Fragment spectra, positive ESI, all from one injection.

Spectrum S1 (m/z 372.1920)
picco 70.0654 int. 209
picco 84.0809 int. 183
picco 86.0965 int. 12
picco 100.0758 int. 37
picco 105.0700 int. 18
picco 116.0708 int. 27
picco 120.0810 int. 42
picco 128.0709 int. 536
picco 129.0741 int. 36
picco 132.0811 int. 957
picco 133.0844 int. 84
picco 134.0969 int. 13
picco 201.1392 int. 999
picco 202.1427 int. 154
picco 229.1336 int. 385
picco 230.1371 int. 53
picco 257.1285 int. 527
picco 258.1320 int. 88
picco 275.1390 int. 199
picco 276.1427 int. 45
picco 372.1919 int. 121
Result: Likely formula C20H25N3O4 ([M+H]+, ion C20H26N3O4+). Likely class: Carboxylic acids and derivatives. Eluted at 243 s.
Fragment ions: m/z 70.0654 C4H8N+; m/z 84.0809 C5H10N+; m/z 120.0810 C8H10N+; m/z 128.0709 C6H10NO2+; m/z 132.0811 C9H10N+; m/z 201.1392 C13H17N2+; m/z 229.1336 C14H17N2O+; m/z 257.1285 C15H17N2O2+; m/z 275.1390 C15H19N2O3+; m/z 372.1919 precursor

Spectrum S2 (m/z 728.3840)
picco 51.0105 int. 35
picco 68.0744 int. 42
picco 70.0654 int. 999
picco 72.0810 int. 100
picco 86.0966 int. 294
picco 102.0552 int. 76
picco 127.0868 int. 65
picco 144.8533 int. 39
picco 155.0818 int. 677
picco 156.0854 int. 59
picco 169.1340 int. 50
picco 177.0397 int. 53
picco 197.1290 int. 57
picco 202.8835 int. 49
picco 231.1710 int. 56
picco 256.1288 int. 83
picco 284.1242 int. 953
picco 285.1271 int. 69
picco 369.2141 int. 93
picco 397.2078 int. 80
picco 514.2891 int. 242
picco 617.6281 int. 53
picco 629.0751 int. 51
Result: Likely formula C32H53N7O12 ([M+H]+, ion C32H54N7O12+). Eluted at 244 s.
Fragment ions: m/z 70.0654 C4H8N+; m/z 72.0810 C4H10N+; m/z 86.0966 C5H12N+; m/z 102.0552 C4H8NO2+; m/z 127.0868 C6H11N2O+; m/z 155.0818 C7H11N2O2+; m/z 169.1340 C9H17N2O+; m/z 177.0397 C6H9O6+; m/z 197.1290 C10H17N2O2+; m/z 231.1710 C11H23N2O3+; m/z 256.1288 C11H18N3O4+; m/z 284.1242 C12H18N3O5+; m/z 514.2891 C23H40N5O8+

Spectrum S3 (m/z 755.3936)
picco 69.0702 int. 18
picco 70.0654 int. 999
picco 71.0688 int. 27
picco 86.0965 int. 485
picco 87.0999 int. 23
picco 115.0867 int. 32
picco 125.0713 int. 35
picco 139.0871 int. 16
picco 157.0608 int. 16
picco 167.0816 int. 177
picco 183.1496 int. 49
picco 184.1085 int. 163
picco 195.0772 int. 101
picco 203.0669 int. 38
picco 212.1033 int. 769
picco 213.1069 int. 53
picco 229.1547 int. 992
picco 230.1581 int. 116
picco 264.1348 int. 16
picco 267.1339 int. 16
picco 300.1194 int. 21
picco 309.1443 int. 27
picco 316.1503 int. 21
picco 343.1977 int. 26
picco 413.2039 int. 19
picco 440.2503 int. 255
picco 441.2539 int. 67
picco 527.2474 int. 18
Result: Likely formula C33H54N8O12 ([M+H]+, ion C33H55N8O12+). Eluted at 246 s.
Fragment ions: m/z 70.0654 C4H8N+; m/z 86.0965 C5H12N+; m/z 167.0816 C8H11N2O2+; m/z 183.1496 C10H19N2O+; m/z 184.1085 C8H14N3O2+; m/z 195.0772 C9H11N2O3+; m/z 212.1033 C9H14N3O3+; m/z 229.1547 C11H21N2O3+

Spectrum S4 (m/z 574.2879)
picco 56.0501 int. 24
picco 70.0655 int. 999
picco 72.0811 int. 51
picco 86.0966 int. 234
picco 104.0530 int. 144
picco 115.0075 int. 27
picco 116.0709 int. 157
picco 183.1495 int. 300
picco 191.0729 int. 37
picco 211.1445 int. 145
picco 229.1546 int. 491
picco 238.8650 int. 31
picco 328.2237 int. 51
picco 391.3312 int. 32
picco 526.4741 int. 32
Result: Likely formula C25H43N5O8S ([M+H]+, ion C25H44N5O8S+). Eluted at 255 s.
Fragment ions: m/z 70.0655 C4H8N+; m/z 72.0811 C4H10N+; m/z 86.0966 C5H12N+; m/z 104.0530 C4H10NS+; m/z 116.0709 C5H10NO2+; m/z 183.1495 C10H19N2O+; m/z 211.1445 C11H19N2O2+; m/z 229.1546 C11H21N2O3+; m/z 328.2237 C16H30N3O4+

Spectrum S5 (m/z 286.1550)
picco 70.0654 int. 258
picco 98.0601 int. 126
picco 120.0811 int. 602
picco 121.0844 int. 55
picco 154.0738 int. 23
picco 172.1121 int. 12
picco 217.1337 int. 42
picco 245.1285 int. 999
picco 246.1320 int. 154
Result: Ion formula probably C16H20N3O2+. Eluted at 255 s.
Fragment ions: m/z 70.0654 C4H8N+; m/z 98.0601 C5H8NO+; m/z 120.0811 C8H10N+; m/z 217.1337 C13H17N2O+; m/z 245.1285 C14H17N2O2+

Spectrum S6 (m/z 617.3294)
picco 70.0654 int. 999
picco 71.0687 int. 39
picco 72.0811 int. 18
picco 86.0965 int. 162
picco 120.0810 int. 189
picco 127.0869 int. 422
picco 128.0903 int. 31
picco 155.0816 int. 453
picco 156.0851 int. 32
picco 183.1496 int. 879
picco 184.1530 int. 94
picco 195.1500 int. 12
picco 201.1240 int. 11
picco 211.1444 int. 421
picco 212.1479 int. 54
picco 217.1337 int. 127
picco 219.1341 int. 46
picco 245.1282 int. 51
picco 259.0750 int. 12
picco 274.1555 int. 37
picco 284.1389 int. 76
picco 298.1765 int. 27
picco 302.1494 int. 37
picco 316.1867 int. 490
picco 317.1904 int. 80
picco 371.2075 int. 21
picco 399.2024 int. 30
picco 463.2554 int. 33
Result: Likely formula C30H44N6O8 ([M+H]+, ion C30H45N6O8+). Likely class: Polypeptides. Eluted at 257 s.
Possible structures for C30H44N6O8 [M+H]+ (probability): CC(C)CC(NC(=O)C1CCCN1C(=O)C(Cc1ccccc1)NC(=O)C1CCCN1C(=O)CN)C(=O)NC(CO)C(=O)O (in silico) 8%; CCC(C)C(NC(=O)C1CCCN1C(=O)C(Cc1ccccc1)NC(=O)C1CCCN1C(=O)CN)C(=O)NC(CO)C(=O)O (in silico) 8%; something else 84%
Fragment ions: m/z 70.0654 C4H8N+; m/z 86.0965 C5H12N+; m/z 120.0810 C8H10N+; m/z 127.0869 C6H11N2O+; m/z 155.0816 C7H11N2O2+; m/z 183.1496 C10H19N2O+; m/z 211.1444 C11H19N2O2+; m/z 217.1337 C13H17N2O+; m/z 219.1341 C9H19N2O4+; m/z 245.1282 C14H17N2O2+; m/z 284.1389 C16H18N3O2+; m/z 316.1867 C14H26N3O5+

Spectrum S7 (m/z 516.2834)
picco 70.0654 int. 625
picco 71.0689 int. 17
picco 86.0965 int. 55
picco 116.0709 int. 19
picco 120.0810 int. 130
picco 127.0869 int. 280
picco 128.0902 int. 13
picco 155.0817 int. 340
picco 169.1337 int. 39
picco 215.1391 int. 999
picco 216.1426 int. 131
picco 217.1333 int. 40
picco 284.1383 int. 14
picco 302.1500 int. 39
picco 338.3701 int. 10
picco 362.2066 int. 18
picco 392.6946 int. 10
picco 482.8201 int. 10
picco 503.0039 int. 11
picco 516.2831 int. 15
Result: Likely formula C26H37N5O6 ([M+H]+, ion C26H38N5O6+). Likely class: Polypeptides. Eluted at 259 s.
Possible structures for C26H37N5O6 [M+H]+ (probability): CC(C)C(NC(=O)C1CCCN1C(=O)C(Cc1ccccc1)NC(=O)C1CCCN1C(=O)CN)C(=O)O (in silico) 20%; something else 80%
Fragment ions: m/z 70.0654 C4H8N+; m/z 86.0965 C5H12N+; m/z 120.0810 C8H10N+; m/z 127.0869 C6H11N2O+; m/z 155.0817 C7H11N2O2+; m/z 215.1391 C10H19N2O3+; m/z 217.1333 C13H17N2O+; m/z 516.2831 precursor

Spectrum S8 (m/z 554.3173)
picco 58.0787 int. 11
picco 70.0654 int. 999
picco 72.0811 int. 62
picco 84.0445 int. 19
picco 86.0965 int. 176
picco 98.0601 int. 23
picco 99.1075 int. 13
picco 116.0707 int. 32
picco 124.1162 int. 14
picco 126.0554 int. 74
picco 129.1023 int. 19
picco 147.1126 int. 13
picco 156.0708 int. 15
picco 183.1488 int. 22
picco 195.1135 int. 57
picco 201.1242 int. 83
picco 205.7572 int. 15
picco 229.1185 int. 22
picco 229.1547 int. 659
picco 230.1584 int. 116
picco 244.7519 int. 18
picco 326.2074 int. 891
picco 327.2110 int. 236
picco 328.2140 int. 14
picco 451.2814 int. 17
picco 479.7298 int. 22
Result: Likely formula C26H43N5O8 ([M+H]+, ion C26H44N5O8+). Likely class: Polypeptides. Eluted at 259 s.
Possible structures for C26H43N5O8 [M+H]+ (probability): CCC(C)C(NC(=O)C1CCCN1C(=O)C1CCCN1C(=O)C(NC(=O)C(N)CC(=O)O)C(C)CC)C(=O)O (in silico) 11%; something else 89%
Fragment ions: m/z 70.0654 C4H8N+; m/z 72.0811 C4H10N+; m/z 86.0965 C5H12N+; m/z 126.0554 C6H8NO2+; m/z 195.1135 C10H15N2O2+; m/z 201.1242 C9H17N2O3+; m/z 229.1547 C11H21N2O3+; m/z 326.2074 C16H28N3O4+

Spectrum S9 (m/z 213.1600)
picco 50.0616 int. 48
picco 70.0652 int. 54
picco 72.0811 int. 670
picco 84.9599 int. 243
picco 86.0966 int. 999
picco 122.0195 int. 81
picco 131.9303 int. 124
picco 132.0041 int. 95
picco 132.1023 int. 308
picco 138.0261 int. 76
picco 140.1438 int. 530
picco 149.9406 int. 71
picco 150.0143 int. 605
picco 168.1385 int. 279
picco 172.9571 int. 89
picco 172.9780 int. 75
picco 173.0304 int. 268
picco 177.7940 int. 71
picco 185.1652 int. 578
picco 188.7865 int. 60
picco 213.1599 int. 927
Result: Ion formula C11H21N2O2+; adduct and structure open. Likely class: Carboxylic acids and derivatives. Eluted at 260 s.
Possible structures (probability): 3-[(2S)-butan-2-yl]-6-propan-2-ylpiperazine-2,5-dione, CCC(C)C1NC(=O)C(C(C)C)NC1=O as [M+H]+ 7%; Valylleucine, CC(C)CC(NC(=O)C(N)C(C)C)C(=O)O as [M+H-H2O]+ 5%; something else 88%
Fragment ions: m/z 70.0652 C4H8N+; m/z 72.0811 C4H10N+; m/z 86.0966 C5H12N+; m/z 132.1023 C6H14NO2+; m/z 140.1438 C9H18N+; m/z 168.1385 C10H18NO+; m/z 185.1652 C10H21N2O+; m/z 213.1599 precursor

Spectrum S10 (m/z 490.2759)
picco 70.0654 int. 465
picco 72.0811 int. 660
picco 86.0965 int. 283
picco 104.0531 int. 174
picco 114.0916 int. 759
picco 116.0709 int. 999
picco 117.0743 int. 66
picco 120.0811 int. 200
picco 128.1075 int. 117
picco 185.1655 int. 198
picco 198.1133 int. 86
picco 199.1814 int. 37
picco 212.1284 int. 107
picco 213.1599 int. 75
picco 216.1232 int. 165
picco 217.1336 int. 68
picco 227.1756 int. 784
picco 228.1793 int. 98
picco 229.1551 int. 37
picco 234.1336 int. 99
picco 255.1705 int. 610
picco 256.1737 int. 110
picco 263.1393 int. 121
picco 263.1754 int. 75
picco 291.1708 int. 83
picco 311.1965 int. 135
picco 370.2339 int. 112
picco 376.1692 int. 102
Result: Likely formula C22H39N3O9 ([M+H]+, ion C22H40N3O9+). Likely class: Carboxylic acids and derivatives. Eluted at 260 s.
Fragment ions: m/z 70.0654 C4H8N+; m/z 72.0811 C4H10N+; m/z 86.0965 C5H12N+; m/z 114.0916 C6H12NO+; m/z 116.0709 C5H10NO2+; m/z 120.0811 C8H10N+; m/z 128.1075 C7H14NO+; m/z 185.1655 C10H21N2O+; m/z 198.1133 C10H16NO3+; m/z 212.1284 C11H18NO3+; m/z 213.1599 C11H21N2O2+; m/z 216.1232 C10H18NO4+; m/z 217.1336 C13H17N2O+; m/z 227.1756 C12H23N2O2+; m/z 234.1336 C10H20NO5+; m/z 255.1705 C13H23N2O3+; m/z 263.1393 C14H19N2O3+; m/z 263.1754 C15H23N2O2+; m/z 311.1965 C16H27N2O4+; m/z 370.2339 C18H32N3O5+

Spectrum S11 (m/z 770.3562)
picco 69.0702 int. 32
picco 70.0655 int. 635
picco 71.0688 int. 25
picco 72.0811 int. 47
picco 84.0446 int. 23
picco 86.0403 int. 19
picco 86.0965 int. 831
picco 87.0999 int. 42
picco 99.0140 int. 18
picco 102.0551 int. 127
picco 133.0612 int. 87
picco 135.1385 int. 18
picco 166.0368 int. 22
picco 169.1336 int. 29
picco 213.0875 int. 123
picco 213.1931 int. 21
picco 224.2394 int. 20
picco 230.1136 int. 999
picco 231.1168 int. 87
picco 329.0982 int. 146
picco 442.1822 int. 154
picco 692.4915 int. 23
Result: Likely formula C33H51N7O14 ([M+H]+, ion C33H52N7O14+). Likely class: Carboxylic acids and derivatives. Eluted at 260 s.
Fragment ions: m/z 70.0655 C4H8N+; m/z 72.0811 C4H10N+; m/z 86.0965 C5H12N+; m/z 102.0551 C4H8NO2+; m/z 133.0612 C4H9N2O3+; m/z 213.0875 C9H13N2O4+; m/z 230.1136 C9H16N3O4+; m/z 329.0982 C13H17N2O8+; m/z 442.1822 C19H28N3O9+

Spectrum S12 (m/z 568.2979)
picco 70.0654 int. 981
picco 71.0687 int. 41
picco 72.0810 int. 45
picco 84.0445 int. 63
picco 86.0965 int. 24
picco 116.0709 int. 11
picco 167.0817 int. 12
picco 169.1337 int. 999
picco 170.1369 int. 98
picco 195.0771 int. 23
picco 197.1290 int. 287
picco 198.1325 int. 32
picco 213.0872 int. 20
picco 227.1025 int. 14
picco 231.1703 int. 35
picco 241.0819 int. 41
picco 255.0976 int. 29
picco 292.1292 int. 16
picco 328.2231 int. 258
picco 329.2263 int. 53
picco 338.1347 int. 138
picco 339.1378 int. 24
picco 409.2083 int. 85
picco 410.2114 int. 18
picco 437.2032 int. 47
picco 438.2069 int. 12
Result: Likely formula C26H41N5O9 ([M+H]+, ion C26H42N5O9+). Likely class: Polypeptides. Eluted at 261 s.
Possible structures for C26H41N5O9 [M+H]+ (probability): CC(C)CC(NC(=O)C(NC(=O)C1CCCN1C(=O)C(CCC(=O)O)NC(=O)C1CCC(=O)N1)C(C)C)C(=O)O (in silico) 12%; something else 88%
Fragment ions: m/z 70.0654 C4H8N+; m/z 72.0810 C4H10N+; m/z 84.0445 C4H6NO+; m/z 169.1337 C9H17N2O+; m/z 197.1290 C10H17N2O2+; m/z 241.0819 C10H13N2O5+; m/z 328.2231 C16H30N3O4+; m/z 338.1347 C15H20N3O6+; m/z 409.2083 C19H29N4O6+; m/z 437.2032 C20H29N4O7+

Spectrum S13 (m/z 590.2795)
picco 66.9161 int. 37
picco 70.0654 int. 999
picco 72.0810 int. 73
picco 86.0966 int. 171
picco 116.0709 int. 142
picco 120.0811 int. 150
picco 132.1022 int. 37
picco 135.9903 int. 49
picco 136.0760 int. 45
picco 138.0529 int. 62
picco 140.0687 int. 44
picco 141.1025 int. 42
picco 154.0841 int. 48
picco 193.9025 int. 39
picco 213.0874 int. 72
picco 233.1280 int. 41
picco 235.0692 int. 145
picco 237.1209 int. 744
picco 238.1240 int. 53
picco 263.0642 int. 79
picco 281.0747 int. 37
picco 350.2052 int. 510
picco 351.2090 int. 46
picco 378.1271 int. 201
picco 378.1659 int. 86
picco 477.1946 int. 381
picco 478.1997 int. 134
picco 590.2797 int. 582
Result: Likely formula C26H41N5O9 ([M+Na]+, ion C26H41N5NaO9+). Likely class: Polypeptides. Eluted at 261 s.
Fragment ions: m/z 70.0654 C4H8N+; m/z 72.0810 C4H10N+; m/z 86.0966 C5H12N+; m/z 116.0709 C5H10NO2+; m/z 120.0811 C8H10N+; m/z 136.0760 C8H10NO+; m/z 138.0529 C5H9NNaO2+; m/z 140.0687 C5H11NNaO2+; m/z 141.1025 C7H13N2O+; m/z 154.0841 C6H13NNaO2+; m/z 213.0874 C9H13N2O4+; m/z 233.1280 C13H17N2O2+; m/z 235.0692 C9H12N2NaO4+; m/z 237.1209 C10H18N2NaO3+; m/z 263.0642 C10H12N2NaO5+; m/z 378.1659 C18H24N3O6+; m/z 477.1946 C20H30N4NaO8+; m/z 590.2797 precursor

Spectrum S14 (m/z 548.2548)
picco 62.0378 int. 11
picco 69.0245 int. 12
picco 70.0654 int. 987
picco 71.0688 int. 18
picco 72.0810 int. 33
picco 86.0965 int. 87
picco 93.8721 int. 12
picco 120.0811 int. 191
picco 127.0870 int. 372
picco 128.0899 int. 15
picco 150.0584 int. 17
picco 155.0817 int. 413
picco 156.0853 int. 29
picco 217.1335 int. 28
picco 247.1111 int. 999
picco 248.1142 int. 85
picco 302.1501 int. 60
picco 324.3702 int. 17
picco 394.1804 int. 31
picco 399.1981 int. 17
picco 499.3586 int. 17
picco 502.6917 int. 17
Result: Likely formula C26H37N5O6S ([M+H]+, ion C26H38N5O6S+). Likely class: Polypeptides. Eluted at 264 s.
Possible structures for C26H37N5O6S [M+H]+ (probability): CSCCC(NC(=O)C1CCCN1C(=O)C(Cc1ccccc1)NC(=O)C1CCCN1C(=O)CN)C(=O)O (in silico) 22%; something else 78%
Fragment ions: m/z 70.0654 C4H8N+; m/z 86.0965 C5H12N+; m/z 120.0811 C8H10N+; m/z 127.0870 C6H11N2O+; m/z 155.0817 C7H11N2O2+; m/z 247.1111 C10H19N2O3S+

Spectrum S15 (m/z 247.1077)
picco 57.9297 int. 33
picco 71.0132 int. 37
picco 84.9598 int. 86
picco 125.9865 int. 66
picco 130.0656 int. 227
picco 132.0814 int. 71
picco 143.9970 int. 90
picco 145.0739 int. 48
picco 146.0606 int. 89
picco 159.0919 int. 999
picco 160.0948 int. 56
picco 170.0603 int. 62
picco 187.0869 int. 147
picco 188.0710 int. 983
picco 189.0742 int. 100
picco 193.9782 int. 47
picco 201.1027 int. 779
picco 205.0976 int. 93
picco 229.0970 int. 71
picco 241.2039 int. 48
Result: N-Acetyltryptophan, C13H14N2O3, [M+H]+, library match (level 2). SMILES CC(O)=NC(Cc1c[nH]c2ccccc12)C(=O)O. Class: Organic acids and derivatives > Carboxylic acids and derivatives. Possibly an in-source product of S14. Eluted at 265 s.
Fragment ions: m/z 130.0656 C9H8N+ indolylmethyl (quinolinium); m/z 132.0814 C9H10N+; m/z 146.0606 C9H8NO+; m/z 159.0919 C10H11N2+ tryptophan immonium; m/z 170.0603 C11H8NO+; m/z 187.0869 C11H11N2O+; m/z 188.0710 C11H10NO2+; m/z 201.1027 C12H13N2O+; m/z 205.0976 C11H13N2O2+; m/z 229.0970 C13H13N2O2+

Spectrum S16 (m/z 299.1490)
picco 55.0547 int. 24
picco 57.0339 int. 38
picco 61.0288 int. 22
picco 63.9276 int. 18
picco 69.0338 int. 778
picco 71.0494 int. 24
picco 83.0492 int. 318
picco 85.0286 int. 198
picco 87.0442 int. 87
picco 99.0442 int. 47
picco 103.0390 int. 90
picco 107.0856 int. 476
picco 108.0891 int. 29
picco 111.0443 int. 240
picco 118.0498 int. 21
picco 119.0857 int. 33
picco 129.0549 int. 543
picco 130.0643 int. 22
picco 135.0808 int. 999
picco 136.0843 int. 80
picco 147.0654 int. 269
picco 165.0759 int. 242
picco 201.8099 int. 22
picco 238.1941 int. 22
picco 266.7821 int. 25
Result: Likely formula C15H22O6 ([M+H]+, ion C15H23O6+). Eluted at 269 s.
Possible structures for C15H22O6 [M+H]+ (probability): Cc1ccc(C2OCC(O)C(C(O)C(O)CO)O2)cc1C 14%; Cc1ccc(C2OC(CO)C(O)C(C(O)CO)O2)cc1C 11%; Cc1ccc(C2OCC(O)C(C(O)C(O)CO)O2)c(C)c1 5%; something else 70%
Fragment ions: m/z 69.0338 C4H5O+; m/z 83.0492 C5H7O+; m/z 85.0286 C4H5O2+; m/z 87.0442 C4H7O2+; m/z 99.0442 C5H7O2+; m/z 103.0390 C4H7O3+; m/z 107.0856 C8H11+; m/z 111.0443 C6H7O2+; m/z 129.0549 C6H9O3+; m/z 135.0808 C9H11O+; m/z 147.0654 C6H11O4+; m/z 165.0759 C6H13O5+

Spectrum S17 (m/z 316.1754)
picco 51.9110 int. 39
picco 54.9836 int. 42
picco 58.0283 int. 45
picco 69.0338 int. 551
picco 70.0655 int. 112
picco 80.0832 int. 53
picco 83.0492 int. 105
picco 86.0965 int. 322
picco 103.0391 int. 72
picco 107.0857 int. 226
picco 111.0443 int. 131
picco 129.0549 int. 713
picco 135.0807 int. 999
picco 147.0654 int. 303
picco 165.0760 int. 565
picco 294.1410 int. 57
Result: Ion formula C15H26NO6+; adduct and structure open. Eluted at 269 s.
Fragment ions: m/z 69.0338 C4H5O+; m/z 83.0492 C5H7O+; m/z 103.0391 C4H7O3+; m/z 107.0857 C8H11+; m/z 111.0443 C6H7O2+; m/z 129.0549 C6H9O3+; m/z 135.0807 C9H11O+; m/z 147.0654 C6H11O4+; m/z 165.0760 C6H13O5+

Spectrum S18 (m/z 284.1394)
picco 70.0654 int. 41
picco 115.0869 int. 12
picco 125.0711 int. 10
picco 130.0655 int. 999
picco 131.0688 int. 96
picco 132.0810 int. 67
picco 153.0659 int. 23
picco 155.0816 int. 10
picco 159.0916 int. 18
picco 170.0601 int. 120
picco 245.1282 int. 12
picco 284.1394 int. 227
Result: Level 2: cyclo(L-Trp-L-Pro) | C16H17N3O2 | [M+H]+ | O=C1NC(Cc2c[nH]c3ccccc23)C(=O)N2CCCC12. Compound class: Organic acids and derivatives > Carboxylic acids and derivatives. Eluted at 270 s.
Fragment ions: m/z 115.0869 C5H11N2O+; m/z 125.0711 C6H9N2O+; m/z 130.0655 C9H8N+ indolylmethyl (quinolinium); m/z 132.0810 C9H10N+; m/z 153.0659 C7H9N2O2+; m/z 155.0816 C7H11N2O2+; m/z 159.0916 C10H11N2+ tryptophan immonium; m/z 170.0601 C11H8NO+; m/z 284.1394 precursor

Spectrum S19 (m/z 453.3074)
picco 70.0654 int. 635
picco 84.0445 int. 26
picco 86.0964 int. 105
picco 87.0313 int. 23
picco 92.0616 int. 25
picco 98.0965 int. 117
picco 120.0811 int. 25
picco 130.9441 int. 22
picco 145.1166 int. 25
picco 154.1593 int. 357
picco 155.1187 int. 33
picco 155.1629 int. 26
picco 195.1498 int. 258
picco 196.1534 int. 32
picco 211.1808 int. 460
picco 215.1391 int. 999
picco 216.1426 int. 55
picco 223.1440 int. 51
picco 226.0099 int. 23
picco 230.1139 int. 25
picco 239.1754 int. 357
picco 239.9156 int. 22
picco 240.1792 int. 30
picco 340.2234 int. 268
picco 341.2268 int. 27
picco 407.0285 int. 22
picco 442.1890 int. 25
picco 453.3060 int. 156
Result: Likely formula C23H40N4O5 ([M+H]+, ion C23H41N4O5+). Eluted at 270 s.
Fragment ions: m/z 70.0654 C4H8N+; m/z 86.0964 C5H12N+; m/z 98.0965 C6H12N+; m/z 154.1593 C10H20N+; m/z 195.1498 C11H19N2O+; m/z 211.1808 C12H23N2O+; m/z 215.1391 C10H19N2O3+; m/z 223.1440 C12H19N2O2+; m/z 239.1754 C13H23N2O2+; m/z 340.2234 C17H30N3O4+; m/z 453.3060 precursor

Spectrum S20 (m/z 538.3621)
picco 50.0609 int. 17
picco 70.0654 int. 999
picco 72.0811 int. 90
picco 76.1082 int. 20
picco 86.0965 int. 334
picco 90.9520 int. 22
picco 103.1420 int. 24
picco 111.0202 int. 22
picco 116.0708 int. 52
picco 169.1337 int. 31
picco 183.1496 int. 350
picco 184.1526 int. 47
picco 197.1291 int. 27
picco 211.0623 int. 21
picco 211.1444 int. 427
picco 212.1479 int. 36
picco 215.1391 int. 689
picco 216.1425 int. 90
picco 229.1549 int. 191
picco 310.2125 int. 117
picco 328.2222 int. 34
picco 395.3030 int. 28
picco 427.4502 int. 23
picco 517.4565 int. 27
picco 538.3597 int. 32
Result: Likely formula C27H47N5O6 ([M+H]+, ion C27H48N5O6+). Likely class: Polypeptides. Eluted at 280 s.
Fragment ions: m/z 70.0654 C4H8N+; m/z 72.0811 C4H10N+; m/z 86.0965 C5H12N+; m/z 116.0708 C5H10NO2+; m/z 183.1496 C10H19N2O+; m/z 211.1444 C11H19N2O2+; m/z 215.1391 C10H19N2O3+; m/z 229.1549 C11H21N2O3+; m/z 310.2125 C16H28N3O3+; m/z 538.3597 precursor

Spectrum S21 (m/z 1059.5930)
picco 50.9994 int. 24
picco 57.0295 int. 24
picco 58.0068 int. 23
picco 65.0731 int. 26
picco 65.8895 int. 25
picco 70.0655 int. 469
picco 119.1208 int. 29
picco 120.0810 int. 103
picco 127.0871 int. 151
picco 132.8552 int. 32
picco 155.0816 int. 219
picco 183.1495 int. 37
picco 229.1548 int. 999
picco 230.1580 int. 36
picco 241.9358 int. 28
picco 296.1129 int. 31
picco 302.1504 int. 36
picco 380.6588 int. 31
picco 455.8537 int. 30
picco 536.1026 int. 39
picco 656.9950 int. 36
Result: Ion formula C54H79N10O12+; adduct and structure open. Likely class: Polypeptides. Eluted at 282 s.
Possible structures for C27H39N5O6 [2M+H]+ (probability): CCC(C)C(NC(=O)C1CCCN1C(=O)C(Cc1ccccc1)NC(=O)C1CCCN1C(=O)CN)C(=O)O 30%; CC(C)CC(NC(=O)C1CCCN1C(=O)C(Cc1ccccc1)NC(=O)C1CCCN1C(=O)CN)C(=O)O 19%; something else 51%
Fragment ions: m/z 70.0655 C4H8N+; m/z 120.0810 C8H10N+; m/z 127.0871 C6H11N2O+; m/z 155.0816 C7H11N2O2+; m/z 229.1548 C11H21N2O3+

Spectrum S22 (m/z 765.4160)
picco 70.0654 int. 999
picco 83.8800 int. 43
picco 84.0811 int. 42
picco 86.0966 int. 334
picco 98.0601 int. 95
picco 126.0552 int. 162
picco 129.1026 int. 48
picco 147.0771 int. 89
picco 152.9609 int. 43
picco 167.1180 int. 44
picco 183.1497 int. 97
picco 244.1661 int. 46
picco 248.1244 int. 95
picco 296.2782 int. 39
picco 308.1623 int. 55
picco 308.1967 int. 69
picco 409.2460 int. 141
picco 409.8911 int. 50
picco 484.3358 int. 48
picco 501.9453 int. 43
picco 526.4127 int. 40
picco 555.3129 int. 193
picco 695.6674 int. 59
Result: Likely formula C35H56N8O11 ([M+H]+, ion C35H57N8O11+). Likely class: Polypeptides. Eluted at 284 s.
Fragment ions: m/z 70.0654 C4H8N+; m/z 84.0811 C5H10N+; m/z 86.0966 C5H12N+; m/z 98.0601 C5H8NO+; m/z 126.0552 C6H8NO2+; m/z 129.1026 C6H13N2O+; m/z 147.0771 C5H11N2O3+; m/z 167.1180 C9H15N2O+; m/z 183.1497 C10H19N2O+; m/z 244.1661 C11H22N3O3+; m/z 248.1244 C9H18N3O5+; m/z 308.1967 C16H26N3O3+; m/z 484.3358 C20H46N5O8+

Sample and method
Organism: Staphylococcus aureus
MS platform: Q Exactive
Preparation in this study: Culture supernatant sampled every 30 min; reverse-phase C18 LC-MS/MS on a Q Exactive, electrospray positive mode.
Method: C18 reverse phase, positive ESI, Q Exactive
Medium: RPMI + 10% LB
Material: culture supernatant
Strain: USA300
Time: 190 min
Study: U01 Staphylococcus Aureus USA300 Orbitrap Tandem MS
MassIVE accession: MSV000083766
